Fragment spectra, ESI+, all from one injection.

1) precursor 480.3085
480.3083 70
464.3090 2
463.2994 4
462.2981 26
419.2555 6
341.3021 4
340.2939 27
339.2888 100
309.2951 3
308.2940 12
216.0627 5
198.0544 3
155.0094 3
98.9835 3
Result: LPE 18:1, C23H46NO7P, [M+H]+; lysophosphatidylethanolamine by its class-specific fragments. Retention 6.0 min.
Peaks:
  480.3083 = precursor
  419.2555 = C21H40O6P+ (C2H7NO lost)
  339.2888 = C21H39O3+
  308.2940 = C20H38NO+
  216.0627 = C5H15NO6P+

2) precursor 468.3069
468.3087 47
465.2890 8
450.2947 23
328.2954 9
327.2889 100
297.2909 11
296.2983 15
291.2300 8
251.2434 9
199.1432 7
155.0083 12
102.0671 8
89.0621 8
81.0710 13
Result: LPE 17:0, C22H46NO7P, [M+H]+; lysophosphatidylethanolamine by its class-specific fragments. Retention 6.1 min.
Peaks:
  468.3087 = precursor
  450.2947 = C22H45NO6P+ (H2O lost)
  327.2889 = C20H39O3+
  291.2300 = C19H31O2+

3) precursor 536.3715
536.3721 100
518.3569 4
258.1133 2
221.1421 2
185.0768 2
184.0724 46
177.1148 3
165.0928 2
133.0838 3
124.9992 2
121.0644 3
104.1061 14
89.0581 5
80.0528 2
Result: Lipid: LPC 19:1 (C27H54NO7P, [M+H]+). Retention 6.4 min.
Peaks:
  536.3721 = precursor
  518.3569 = C27H53NO6P+ (H2O lost)
  184.0724 = C5H15NO4P+
  124.9992 = C2H6O4P+
  121.0644 = C8H9O+
  104.1061 = C5H14NO+

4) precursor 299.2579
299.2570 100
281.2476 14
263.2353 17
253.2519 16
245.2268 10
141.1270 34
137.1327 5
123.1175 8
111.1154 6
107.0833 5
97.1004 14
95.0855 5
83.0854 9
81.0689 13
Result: The ion is C18H35O3+. (p = 1.00). Retention 6.6 min.
Peaks:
  299.2570 = precursor
  281.2476 = C18H33O2+ (H2O lost)
  263.2353 = C18H31O+ (2 H2O lost)
  253.2519 = C17H33O+ (CH2O2 lost)
  141.1270 = C9H17O+
  137.1327 = C10H17+
  111.1154 = C8H15+
  97.1004 = C7H13+
  95.0855 = C7H11+
  83.0854 = C6H11+
  81.0689 = C6H9+

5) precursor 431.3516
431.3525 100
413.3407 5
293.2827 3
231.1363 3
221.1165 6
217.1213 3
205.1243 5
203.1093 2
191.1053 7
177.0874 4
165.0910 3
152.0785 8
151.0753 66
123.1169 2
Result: The ion is C28H47O3+. Likely class: Prenol lipids. (p = 1.00). Retention 6.8 min.
Peaks:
  431.3525 = precursor
  413.3407 = C28H45O2+ (H2O lost)
  293.2827 = C20H37O+
  231.1363 = C15H19O2+
  221.1165 = C13H17O3+
  217.1213 = C14H17O2+
  191.1053 = C12H15O2+
  165.0910 = C10H13O2+
  151.0753 = C9H11O2+

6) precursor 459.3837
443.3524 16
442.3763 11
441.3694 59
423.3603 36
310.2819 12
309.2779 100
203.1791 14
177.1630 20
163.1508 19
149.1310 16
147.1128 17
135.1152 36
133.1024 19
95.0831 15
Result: The ion is C30H51O3+. (p = 0.97). Retention 7.7 min.
Candidates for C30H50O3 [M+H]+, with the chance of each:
  Dihydroniloticin, CC(CC(O)C1OC1(C)C)C1CCC2(C)C3=CCC4C(C)(C)C(O)CCC4(C)C3CCC12C, p=0.20
  Protoprimulagenin A, CC1(C)CCC23COC4(CCC5C6(C)CCC(O)C(C)(C)C6CCC5(C)C4(C)CC2O)C3C1, p=0.12
  Heliantriol C, CC1=CC(O)C2(C)C(O)CC3(C)C(CCC4C5(C)CCC(O)C(C)(C)C5CCC43C)C2C1C, p=0.05
  not listed, p=0.63
Peaks:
  441.3694 = C30H49O2+ (H2O lost)
  423.3603 = C30H47O+ (2 H2O lost)
  309.2779 = C20H37O2+
  203.1791 = C15H23+
  177.1630 = C13H21+
  149.1310 = C11H17+

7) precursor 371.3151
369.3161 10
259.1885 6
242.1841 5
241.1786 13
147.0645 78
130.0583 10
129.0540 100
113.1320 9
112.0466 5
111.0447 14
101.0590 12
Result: C22H42O4, [M+H]+: Di(2-ethylhexyl) adipate or an isomer (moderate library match). CCCCC(CC)COC(=O)CCCCC(=O)OCC(CC)CCCC. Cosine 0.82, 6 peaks. Retention 8.3 min.
Peaks:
  259.1885 = C14H27O4+
  241.1786 = C14H25O3+
  147.0645 = C6H11O4+
  129.0540 = C6H9O3+
  101.0590 = C5H9O2+

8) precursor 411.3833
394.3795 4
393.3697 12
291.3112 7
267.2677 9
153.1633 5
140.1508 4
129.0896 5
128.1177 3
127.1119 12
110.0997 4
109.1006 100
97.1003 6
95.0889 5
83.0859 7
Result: The ion is C26H51O3+. (p = 1.00). Retention 8.4 min.
Peaks:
  393.3697 = C26H49O2+ (H2O lost)
  267.2677 = C18H35O+
  153.1633 = C11H21+
  129.0896 = C7H13O2+
  127.1119 = C8H15O+
  109.1006 = C8H13+
  97.1003 = C7H13+
  83.0859 = C6H11+

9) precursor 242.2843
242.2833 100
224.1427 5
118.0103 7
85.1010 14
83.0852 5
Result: The ion is C16H36N+. (p = 1.00). Retention 8.5 min.
Peaks:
  242.2833 = precursor
  85.1010 = C6H13+
  83.0852 = C6H11+

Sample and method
Species: Homo sapiens
Mass spectrometer: maXis impact HD
Material: stool (fecal swab)
Extract: 90% ethanol-water
Method: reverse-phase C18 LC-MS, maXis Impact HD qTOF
Project: American Gut Phase 1 - Metabolomics
